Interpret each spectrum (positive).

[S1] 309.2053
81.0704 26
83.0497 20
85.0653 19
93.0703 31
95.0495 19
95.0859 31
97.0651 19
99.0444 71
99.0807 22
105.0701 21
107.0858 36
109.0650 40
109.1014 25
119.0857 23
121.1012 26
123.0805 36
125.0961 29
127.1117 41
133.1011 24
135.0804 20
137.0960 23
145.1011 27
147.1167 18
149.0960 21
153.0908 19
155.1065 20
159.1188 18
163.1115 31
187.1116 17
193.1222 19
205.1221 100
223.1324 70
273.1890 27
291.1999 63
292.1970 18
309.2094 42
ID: Ion formula C18H29O4+; adduct and structure open. Confidence 0.99. Retention time: 3.7 min.
Annotated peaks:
m/z 81.0704 C6H9+
m/z 83.0497 C5H7O+
m/z 85.0653 C5H9O+
m/z 93.0703 C7H9+
m/z 95.0495 C6H7O+
m/z 95.0859 C7H11+
m/z 97.0651 C6H9O+
m/z 99.0444 C5H7O2+
m/z 99.0807 C6H11O+
m/z 105.0701 C8H9+
m/z 107.0858 C8H11+
m/z 109.0650 C7H9O+
m/z 109.1014 C8H13+
m/z 119.0857 C9H11+ (C9H18O4 lost)
m/z 127.1117 C8H15O+ (C10H14O3 lost)
m/z 137.0960 C9H13O+ (C9H16O3 lost)
m/z 145.1011 C11H13+ (C7H16O4 lost)
m/z 147.1167 C11H15+ (C7H14O4 lost)
m/z 153.0908 C9H13O2+ (C9H16O2 lost)
m/z 155.1065 C9H15O2+ (C9H14O2 lost)
m/z 163.1115 C11H15O+ (C7H14O3 lost)
m/z 193.1222 C12H17O2+ (C6H12O2 lost)
m/z 205.1221 C13H17O2+ (C5H12O2 lost)
m/z 223.1324 C13H19O3+ (C5H10O lost)
m/z 309.2094 C18H29O4+ (precursor)

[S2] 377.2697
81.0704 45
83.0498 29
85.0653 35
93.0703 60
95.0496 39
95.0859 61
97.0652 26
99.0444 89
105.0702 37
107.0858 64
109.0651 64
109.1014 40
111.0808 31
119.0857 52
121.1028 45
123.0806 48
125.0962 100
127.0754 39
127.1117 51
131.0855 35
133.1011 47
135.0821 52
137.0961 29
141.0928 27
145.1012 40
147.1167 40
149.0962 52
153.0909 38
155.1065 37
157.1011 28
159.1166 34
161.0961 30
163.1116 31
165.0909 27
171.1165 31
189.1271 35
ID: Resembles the [M+H]+ spectrum of 5-(1,2,4a,5-tetramethyl-7-oxo-3,4,8,8a-tetrahydro-2H-naphthalen-1-yl)-3-methylpentanoic acid (CC1=CC(=O)CC2C1(C)CCC(C)C2(C)CCC(C)CC(=O)O, m/z 321.2424); the precursor differs by +C3H4O. So [M+H]+ of C23H36O4. Treat the relationship as a lead only. Retention time: 3.7 min.
Annotated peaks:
m/z 81.0704 C6H9+
m/z 83.0498 C5H7O+
m/z 85.0653 C5H9O+
m/z 93.0703 C7H9+
m/z 95.0496 C6H7O+
m/z 95.0859 C7H11+
m/z 97.0652 C6H9O+
m/z 99.0444 C5H7O2+
m/z 105.0702 C8H9+
m/z 107.0858 C8H11+
m/z 109.0651 C7H9O+
m/z 109.1014 C8H13+
m/z 111.0808 C7H11O+
m/z 119.0857 C9H11+
m/z 131.0855 C10H11+
m/z 137.0961 C9H13O+
m/z 145.1012 C11H13+
m/z 147.1167 C11H15+
m/z 153.0909 C9H13O2+
m/z 159.1166 C12H15+
m/z 161.0961 C11H13O+
m/z 163.1116 C11H15O+
m/z 165.0909 C10H13O2+
m/z 189.1271 C13H17O+ (C10H20O3 lost)

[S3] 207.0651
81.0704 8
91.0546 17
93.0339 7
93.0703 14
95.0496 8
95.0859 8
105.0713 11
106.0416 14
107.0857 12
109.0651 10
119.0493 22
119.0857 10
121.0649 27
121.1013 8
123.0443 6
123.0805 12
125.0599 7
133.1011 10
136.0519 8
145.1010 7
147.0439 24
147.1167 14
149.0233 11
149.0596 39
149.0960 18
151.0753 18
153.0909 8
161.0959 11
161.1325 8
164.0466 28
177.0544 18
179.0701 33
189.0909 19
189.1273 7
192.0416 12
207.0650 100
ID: Ion formula C11H11O4+; adduct and structure open. Confidence 1.00. Retention time: 3.8 min.
Annotated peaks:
m/z 91.0546 C7H7+ (C4H4O4 lost)
m/z 93.0339 C6H5O+ (C5H6O3 lost)
m/z 93.0703 C7H9+ (C4H2O4 lost)
m/z 95.0496 C6H7O+ (C5H4O3 lost)
m/z 106.0416 C7H6O+•
m/z 107.0857 C8H11+ (C3O4 lost)
m/z 109.0651 C7H9O+ (C4H2O3 lost)
m/z 119.0493 C8H7O+ (C3H4O3 lost)
m/z 119.0857 C9H11+ (C2O4 lost)
m/z 121.0649 C8H9O+ (C3H2O3 lost)
m/z 123.0443 C7H7O2+ (C4H4O2 lost)
m/z 125.0599 C7H9O2+ (C4H2O2 lost)
m/z 136.0519 C8H8O2+•
m/z 147.0439 C9H7O2+ (C2H4O2 lost)
m/z 149.0233 C8H5O3+ (C3H6O lost)
m/z 149.0596 C9H9O2+ (C2H2O2 lost)
m/z 151.0753 C9H11O2+ (C2O2 lost)
m/z 164.0466 C9H8O3+•
m/z 177.0544 C10H9O3+ (CH2O lost)
m/z 179.0701 C10H11O3+ (CO lost)
m/z 192.0416 C10H8O4+•
m/z 207.0650 C11H11O4+ (precursor)

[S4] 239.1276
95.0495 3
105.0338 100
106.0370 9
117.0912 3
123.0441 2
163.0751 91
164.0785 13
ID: C13H19O4+; most likely C13H18O4 as [M+H]+. No structure assigned. Class: Benzene and substituted derivatives. Confidence 0.97. Retention time: 3.8 min.
Annotated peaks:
m/z 105.0338 C7H5O+ (C6H14O3 lost)
m/z 163.0751 C10H11O2+ (C3H8O2 lost)

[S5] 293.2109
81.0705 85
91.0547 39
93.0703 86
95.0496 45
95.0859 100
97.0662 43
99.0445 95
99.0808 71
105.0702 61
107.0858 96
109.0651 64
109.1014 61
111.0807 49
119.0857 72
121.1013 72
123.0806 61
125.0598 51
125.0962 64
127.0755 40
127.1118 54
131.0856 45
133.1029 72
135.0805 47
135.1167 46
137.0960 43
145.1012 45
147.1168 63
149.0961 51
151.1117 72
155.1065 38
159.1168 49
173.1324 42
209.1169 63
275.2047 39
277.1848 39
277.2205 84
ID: Ion formula C18H29O3+; adduct and structure open. Confidence 1.00. Retention time: 3.8 min.
Annotated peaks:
m/z 81.0705 C6H9+
m/z 91.0547 C7H7+
m/z 93.0703 C7H9+
m/z 95.0496 C6H7O+ (C12H22O2 lost)
m/z 95.0859 C7H11+ (C11H18O3 lost)
m/z 99.0445 C5H7O2+ (C13H22O lost)
m/z 99.0808 C6H11O+ (C12H18O2 lost)
m/z 105.0702 C8H9+ (C10H20O3 lost)
m/z 107.0858 C8H11+ (C10H18O3 lost)
m/z 109.0651 C7H9O+ (C11H20O2 lost)
m/z 109.1014 C8H13+ (C10H16O3 lost)
m/z 111.0807 C7H11O+ (C11H18O2 lost)
m/z 119.0857 C9H11+ (C9H18O3 lost)
m/z 125.0598 C7H9O2+ (C11H20O lost)
m/z 127.0755 C7H11O2+ (C11H18O lost)
m/z 127.1118 C8H15O+ (C10H14O2 lost)
m/z 131.0856 C10H11+ (C8H18O3 lost)
m/z 135.1167 C10H15+ (C8H14O3 lost)
m/z 137.0960 C9H13O+ (C9H16O2 lost)
m/z 145.1012 C11H13+ (C7H16O3 lost)
m/z 147.1168 C11H15+ (C7H14O3 lost)
m/z 151.1117 C10H15O+ (C8H14O2 lost)
m/z 155.1065 C9H15O2+ (C9H14O lost)
m/z 159.1168 C12H15+ (C6H14O3 lost)
m/z 173.1324 C13H17+ (C5H12O3 lost)
m/z 209.1169 C12H17O3+ (C6H12 lost)

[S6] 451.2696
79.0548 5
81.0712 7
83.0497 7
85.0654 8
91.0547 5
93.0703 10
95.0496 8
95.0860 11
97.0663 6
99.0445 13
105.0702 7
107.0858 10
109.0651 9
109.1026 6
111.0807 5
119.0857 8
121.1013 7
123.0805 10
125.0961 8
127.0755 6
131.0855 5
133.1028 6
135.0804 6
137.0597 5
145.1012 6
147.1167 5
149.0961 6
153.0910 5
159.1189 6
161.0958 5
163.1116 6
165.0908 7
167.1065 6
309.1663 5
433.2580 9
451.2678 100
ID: C25H39O7+ fits the precursor and fragments; [M+H]+ of C25H38O7. Structure not assigned. Retention time: 3.8 min.
Annotated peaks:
m/z 79.0548 C6H7+
m/z 83.0497 C5H7O+
m/z 85.0654 C5H9O+
m/z 91.0547 C7H7+
m/z 93.0703 C7H9+
m/z 95.0496 C6H7O+
m/z 95.0860 C7H11+
m/z 99.0445 C5H7O2+
m/z 105.0702 C8H9+
m/z 107.0858 C8H11+
m/z 109.0651 C7H9O+
m/z 111.0807 C7H11O+
m/z 119.0857 C9H11+
m/z 127.0755 C7H11O2+
m/z 131.0855 C10H11+
m/z 137.0597 C8H9O2+
m/z 145.1012 C11H13+
m/z 147.1167 C11H15+
m/z 153.0910 C9H13O2+
m/z 161.0958 C11H13O+
m/z 163.1116 C11H15O+
m/z 165.0908 C10H13O2+
m/z 167.1065 C10H15O2+
m/z 433.2580 C25H37O6+ (H2O lost)
m/z 451.2678 C25H39O7+ (precursor)

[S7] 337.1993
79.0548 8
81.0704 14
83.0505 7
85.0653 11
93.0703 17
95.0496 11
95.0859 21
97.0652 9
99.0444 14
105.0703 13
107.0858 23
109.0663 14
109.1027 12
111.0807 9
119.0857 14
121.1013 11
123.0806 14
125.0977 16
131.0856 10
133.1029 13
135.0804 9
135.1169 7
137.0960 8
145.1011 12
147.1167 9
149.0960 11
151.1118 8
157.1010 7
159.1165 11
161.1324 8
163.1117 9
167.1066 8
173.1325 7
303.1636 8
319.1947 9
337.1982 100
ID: No confident match or formula. Retention time: 3.9 min.

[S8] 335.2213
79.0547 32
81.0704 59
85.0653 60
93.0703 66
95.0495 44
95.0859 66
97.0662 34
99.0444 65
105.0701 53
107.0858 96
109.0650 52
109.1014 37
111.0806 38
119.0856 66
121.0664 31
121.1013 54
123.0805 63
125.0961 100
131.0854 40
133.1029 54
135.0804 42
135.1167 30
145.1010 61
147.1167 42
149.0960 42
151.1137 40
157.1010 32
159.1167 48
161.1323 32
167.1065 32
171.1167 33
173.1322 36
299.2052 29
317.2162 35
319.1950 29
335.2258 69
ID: Unknown. Retention time: 3.9 min.

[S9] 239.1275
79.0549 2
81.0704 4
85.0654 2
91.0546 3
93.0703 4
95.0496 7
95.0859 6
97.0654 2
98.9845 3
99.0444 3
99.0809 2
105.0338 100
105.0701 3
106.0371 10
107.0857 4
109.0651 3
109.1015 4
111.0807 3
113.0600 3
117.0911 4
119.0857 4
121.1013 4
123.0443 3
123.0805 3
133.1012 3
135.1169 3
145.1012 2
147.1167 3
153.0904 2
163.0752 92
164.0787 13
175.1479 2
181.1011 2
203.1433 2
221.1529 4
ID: C13H19O4+; most likely C13H18O4 as [M+H]+. No structure assigned. Class: Benzene and substituted derivatives. Confidence 0.95. Retention time: 3.9 min.
Annotated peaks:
m/z 81.0704 C6H9+ (C7H10O4 lost)
m/z 95.0496 C6H7O+ (C7H12O3 lost)
m/z 95.0859 C7H11+ (C6H8O4 lost)
m/z 105.0338 C7H5O+ (C6H14O3 lost)
m/z 107.0857 C8H11+ (C5H8O4 lost)
m/z 109.1015 C8H13+ (C5H6O4 lost)
m/z 117.0911 C6H13O2+ (C7H6O2 lost)
m/z 163.0752 C10H11O2+ (C3H8O2 lost)

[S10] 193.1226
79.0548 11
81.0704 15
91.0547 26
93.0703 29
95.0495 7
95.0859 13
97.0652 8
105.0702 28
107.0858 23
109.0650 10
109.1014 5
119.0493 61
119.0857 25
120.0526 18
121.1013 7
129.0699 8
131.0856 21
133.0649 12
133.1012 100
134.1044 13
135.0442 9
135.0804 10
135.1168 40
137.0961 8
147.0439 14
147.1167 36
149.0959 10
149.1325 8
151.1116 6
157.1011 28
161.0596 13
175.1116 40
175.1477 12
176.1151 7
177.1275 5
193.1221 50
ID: Ion formula C12H17O2+; adduct and structure open. Confidence 1.00. Retention time: 3.9 min.
Annotated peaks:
m/z 79.0548 C6H7+ (C6H10O2 lost)
m/z 81.0704 C6H9+ (C6H8O2 lost)
m/z 91.0547 C7H7+ (C5H10O2 lost)
m/z 93.0703 C7H9+ (C5H8O2 lost)
m/z 95.0495 C6H7O+ (C6H10O lost)
m/z 95.0859 C7H11+ (C5H6O2 lost)
m/z 97.0652 C6H9O+ (C6H8O lost)
m/z 105.0702 C8H9+ (C4H8O2 lost)
m/z 107.0858 C8H11+ (C4H6O2 lost)
m/z 109.0650 C7H9O+ (C5H8O lost)
m/z 109.1014 C8H13+ (C4H4O2 lost)
m/z 119.0493 C8H7O+ (C4H10O lost)
m/z 119.0857 C9H11+ (C3H6O2 lost)
m/z 129.0699 C10H9+ (C2H8O2 lost)
m/z 131.0856 C10H11+ (C2H6O2 lost)
m/z 133.0649 C9H9O+ (C3H8O lost)
m/z 135.0442 C8H7O2+ (C4H10 lost)
m/z 135.1168 C10H15+ (C2H2O2 lost)
m/z 137.0961 C9H13O+ (C3H4O lost)
m/z 147.1167 C11H15+ (CH2O2 lost)
m/z 149.1325 C11H17+ (CO2 lost)
m/z 151.1116 C10H15O+ (C2H2O lost)
m/z 157.1011 C12H13+ (2 H2O lost)
m/z 175.1116 C12H15O+ (H2O lost)
m/z 193.1221 C12H17O2+ (precursor)

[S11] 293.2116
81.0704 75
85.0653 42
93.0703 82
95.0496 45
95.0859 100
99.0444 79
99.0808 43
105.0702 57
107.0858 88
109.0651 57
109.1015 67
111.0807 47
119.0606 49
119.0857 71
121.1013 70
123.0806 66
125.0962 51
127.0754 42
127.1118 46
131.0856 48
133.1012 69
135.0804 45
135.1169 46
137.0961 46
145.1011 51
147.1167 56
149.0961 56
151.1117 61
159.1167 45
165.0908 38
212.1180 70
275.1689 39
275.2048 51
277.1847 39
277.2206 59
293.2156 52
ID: No confident match or formula. Retention time: 3.9 min.

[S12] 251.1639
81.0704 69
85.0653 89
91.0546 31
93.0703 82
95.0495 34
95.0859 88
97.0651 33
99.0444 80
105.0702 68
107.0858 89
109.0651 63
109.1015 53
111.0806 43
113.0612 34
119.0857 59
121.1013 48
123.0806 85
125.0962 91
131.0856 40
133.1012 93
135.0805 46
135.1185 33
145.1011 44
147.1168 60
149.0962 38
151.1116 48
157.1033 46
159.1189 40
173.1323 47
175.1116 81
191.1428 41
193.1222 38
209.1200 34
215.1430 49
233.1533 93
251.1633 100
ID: Level 3: related to the [M+H-H2O]+ ion of 5-hydroxyculmorin, CC1(C)C(O)CCC2(C)C3C(O)CC2(C)C(O)C31, with +O -H2 (+13.9793 Da). That gives C15H23O3+. The formula is firmer than the structure. Retention time: 3.9 min.
Annotated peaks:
m/z 81.0704 C6H9+ (C9H14O3 lost)
m/z 85.0653 C5H9O+ (C10H14O2 lost)
m/z 91.0546 C7H7+ (C8H16O3 lost)
m/z 93.0703 C7H9+ (C8H14O3 lost)
m/z 95.0495 C6H7O+ (C9H16O2 lost)
m/z 95.0859 C7H11+ (C8H12O3 lost)
m/z 97.0651 C6H9O+ (C9H14O2 lost)
m/z 99.0444 C5H7O2+ (C10H16O lost)
m/z 105.0702 C8H9+ (C7H14O3 lost)
m/z 107.0858 C8H11+ (C7H12O3 lost)
m/z 109.0651 C7H9O+ (C8H14O2 lost)
m/z 109.1015 C8H13+ (C7H10O3 lost)
m/z 111.0806 C7H11O+ (C8H12O2 lost)
m/z 119.0857 C9H11+ (C6H12O3 lost)
m/z 131.0856 C10H11+ (C5H12O3 lost)
m/z 145.1011 C11H13+ (C4H10O3 lost)
m/z 147.1168 C11H15+ (C4H8O3 lost)
m/z 151.1116 C10H15O+ (C5H8O2 lost)
m/z 173.1323 C13H17+ (C2H6O3 lost)
m/z 175.1116 C12H15O+ (C3H8O2 lost)
m/z 191.1428 C13H19O+ (C2H4O2 lost)
m/z 215.1430 C15H19O+ (2 H2O lost)
m/z 233.1533 C15H21O2+ (H2O lost)
m/z 251.1633 C15H23O3+ (precursor)

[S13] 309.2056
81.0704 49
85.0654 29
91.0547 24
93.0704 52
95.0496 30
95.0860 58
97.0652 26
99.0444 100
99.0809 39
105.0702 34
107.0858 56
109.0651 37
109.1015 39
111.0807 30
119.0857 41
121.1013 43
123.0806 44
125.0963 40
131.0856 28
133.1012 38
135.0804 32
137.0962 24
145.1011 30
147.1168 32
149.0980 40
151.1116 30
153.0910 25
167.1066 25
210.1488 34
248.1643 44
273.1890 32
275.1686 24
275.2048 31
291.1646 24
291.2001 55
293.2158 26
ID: Ion formula C18H29O4+; adduct and structure open. Confidence 1.00. Retention time: 3.9 min.
Annotated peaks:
m/z 81.0704 C6H9+
m/z 85.0654 C5H9O+
m/z 91.0547 C7H7+
m/z 93.0704 C7H9+
m/z 95.0496 C6H7O+
m/z 95.0860 C7H11+
m/z 97.0652 C6H9O+
m/z 99.0444 C5H7O2+
m/z 99.0809 C6H11O+
m/z 105.0702 C8H9+
m/z 107.0858 C8H11+
m/z 109.0651 C7H9O+
m/z 109.1015 C8H13+
m/z 111.0807 C7H11O+ (C11H18O3 lost)
m/z 119.0857 C9H11+ (C9H18O4 lost)
m/z 131.0856 C10H11+ (C8H18O4 lost)
m/z 137.0962 C9H13O+ (C9H16O3 lost)
m/z 145.1011 C11H13+ (C7H16O4 lost)
m/z 147.1168 C11H15+ (C7H14O4 lost)
m/z 151.1116 C10H15O+ (C8H14O3 lost)
m/z 153.0910 C9H13O2+ (C9H16O2 lost)
m/z 167.1066 C10H15O2+ (C8H14O2 lost)

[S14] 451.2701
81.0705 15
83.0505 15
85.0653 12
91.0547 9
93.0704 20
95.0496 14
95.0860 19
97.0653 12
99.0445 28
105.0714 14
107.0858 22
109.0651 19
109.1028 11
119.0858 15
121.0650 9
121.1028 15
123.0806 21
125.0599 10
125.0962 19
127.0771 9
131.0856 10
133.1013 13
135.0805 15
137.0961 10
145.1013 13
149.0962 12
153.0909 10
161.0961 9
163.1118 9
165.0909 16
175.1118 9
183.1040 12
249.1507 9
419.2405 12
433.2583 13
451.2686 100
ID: Level 4: C25H38O7 | [M+H]+. Retention time: 3.9 min.
Annotated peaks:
m/z 81.0705 C6H9+
m/z 85.0653 C5H9O+
m/z 91.0547 C7H7+
m/z 93.0704 C7H9+
m/z 95.0496 C6H7O+
m/z 95.0860 C7H11+
m/z 97.0653 C6H9O+
m/z 99.0445 C5H7O2+
m/z 107.0858 C8H11+
m/z 109.0651 C7H9O+
m/z 119.0858 C9H11+
m/z 121.0650 C8H9O+
m/z 125.0599 C7H9O2+
m/z 131.0856 C10H11+
m/z 137.0961 C9H13O+
m/z 145.1013 C11H13+
m/z 153.0909 C9H13O2+
m/z 161.0961 C11H13O+
m/z 163.1118 C11H15O+
m/z 165.0909 C10H13O2+
m/z 175.1118 C12H15O+
m/z 433.2583 C25H37O6+ (H2O lost)
m/z 451.2686 C25H39O7+ (precursor)

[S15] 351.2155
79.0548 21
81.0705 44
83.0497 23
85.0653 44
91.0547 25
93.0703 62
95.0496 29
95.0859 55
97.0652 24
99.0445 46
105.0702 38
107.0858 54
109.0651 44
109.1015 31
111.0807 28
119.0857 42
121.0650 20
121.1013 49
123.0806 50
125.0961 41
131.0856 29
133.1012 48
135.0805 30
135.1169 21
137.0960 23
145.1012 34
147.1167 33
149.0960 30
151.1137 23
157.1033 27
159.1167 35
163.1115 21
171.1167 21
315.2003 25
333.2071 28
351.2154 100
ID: Best ion formula, uncertain: C20H31O5+. Confidence 0.75. Retention time: 4.0 min.
Annotated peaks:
m/z 79.0548 C6H7+
m/z 81.0705 C6H9+
m/z 83.0497 C5H7O+
m/z 85.0653 C5H9O+
m/z 91.0547 C7H7+
m/z 93.0703 C7H9+
m/z 95.0496 C6H7O+
m/z 95.0859 C7H11+
m/z 97.0652 C6H9O+
m/z 99.0445 C5H7O2+
m/z 105.0702 C8H9+
m/z 107.0858 C8H11+
m/z 109.0651 C7H9O+
m/z 109.1015 C8H13+
m/z 111.0807 C7H11O+
m/z 119.0857 C9H11+
m/z 121.0650 C8H9O+
m/z 131.0856 C10H11+
m/z 135.1169 C10H15+
m/z 137.0960 C9H13O+
m/z 145.1012 C11H13+
m/z 147.1167 C11H15+
m/z 159.1167 C12H15+ (C8H16O5 lost)
m/z 163.1115 C11H15O+ (C9H16O4 lost)
m/z 171.1167 C13H15+ (C7H16O5 lost)
m/z 333.2071 C20H29O4+ (H2O lost)
m/z 351.2154 C20H31O5+ (precursor)

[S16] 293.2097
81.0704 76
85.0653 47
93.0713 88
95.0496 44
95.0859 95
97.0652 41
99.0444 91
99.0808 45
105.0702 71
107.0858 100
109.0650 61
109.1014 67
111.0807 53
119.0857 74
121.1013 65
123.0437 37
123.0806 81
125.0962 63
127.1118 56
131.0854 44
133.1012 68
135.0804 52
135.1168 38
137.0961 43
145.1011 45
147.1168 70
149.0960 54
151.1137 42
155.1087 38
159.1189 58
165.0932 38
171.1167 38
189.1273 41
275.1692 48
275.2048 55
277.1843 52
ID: Ion formula C18H29O3+; adduct and structure open. Confidence 1.00. Retention time: 4.0 min.
Annotated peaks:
m/z 81.0704 C6H9+
m/z 85.0653 C5H9O+
m/z 95.0496 C6H7O+ (C12H22O2 lost)
m/z 95.0859 C7H11+ (C11H18O3 lost)
m/z 97.0652 C6H9O+ (C12H20O2 lost)
m/z 99.0444 C5H7O2+ (C13H22O lost)
m/z 99.0808 C6H11O+ (C12H18O2 lost)
m/z 105.0702 C8H9+ (C10H20O3 lost)
m/z 107.0858 C8H11+ (C10H18O3 lost)
m/z 109.0650 C7H9O+ (C11H20O2 lost)
m/z 109.1014 C8H13+ (C10H16O3 lost)
m/z 111.0807 C7H11O+ (C11H18O2 lost)
m/z 119.0857 C9H11+ (C9H18O3 lost)
m/z 123.0437 C7H7O2+ (C11H22O lost)
m/z 127.1118 C8H15O+ (C10H14O2 lost)
m/z 131.0854 C10H11+ (C8H18O3 lost)
m/z 135.1168 C10H15+ (C8H14O3 lost)
m/z 137.0961 C9H13O+ (C9H16O2 lost)
m/z 145.1011 C11H13+ (C7H16O3 lost)
m/z 147.1168 C11H15+ (C7H14O3 lost)
m/z 189.1273 C13H17O+ (C5H12O2 lost)

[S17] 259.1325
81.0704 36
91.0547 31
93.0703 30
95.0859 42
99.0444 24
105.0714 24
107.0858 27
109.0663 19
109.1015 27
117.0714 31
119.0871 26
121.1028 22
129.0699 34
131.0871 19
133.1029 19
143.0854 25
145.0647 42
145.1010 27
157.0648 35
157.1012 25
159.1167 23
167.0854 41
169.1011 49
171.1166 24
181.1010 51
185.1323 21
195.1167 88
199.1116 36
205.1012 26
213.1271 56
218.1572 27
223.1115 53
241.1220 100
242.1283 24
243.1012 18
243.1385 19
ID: No annotation. Retention time: 4.0 min.

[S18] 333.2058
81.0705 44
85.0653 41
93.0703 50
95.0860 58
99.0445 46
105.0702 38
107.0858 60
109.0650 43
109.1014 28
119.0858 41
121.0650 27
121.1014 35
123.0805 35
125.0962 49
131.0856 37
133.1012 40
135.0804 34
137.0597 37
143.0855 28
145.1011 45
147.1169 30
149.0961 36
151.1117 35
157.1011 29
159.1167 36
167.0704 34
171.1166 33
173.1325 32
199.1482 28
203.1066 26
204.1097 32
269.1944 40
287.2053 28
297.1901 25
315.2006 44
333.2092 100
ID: Unassigned. Retention time: 4.0 min.

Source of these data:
Study organism: Bike
Mass spectrometer: Q Exactive
Preparation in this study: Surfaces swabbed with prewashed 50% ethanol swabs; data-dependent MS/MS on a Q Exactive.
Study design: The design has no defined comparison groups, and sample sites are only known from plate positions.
Extract: 50% ethanol swab
Material: swab of bike, helmet or lock surface
Setting: bike and helmet surfaces
Data set: Wide MS Course Human Habitat Group 1
Repository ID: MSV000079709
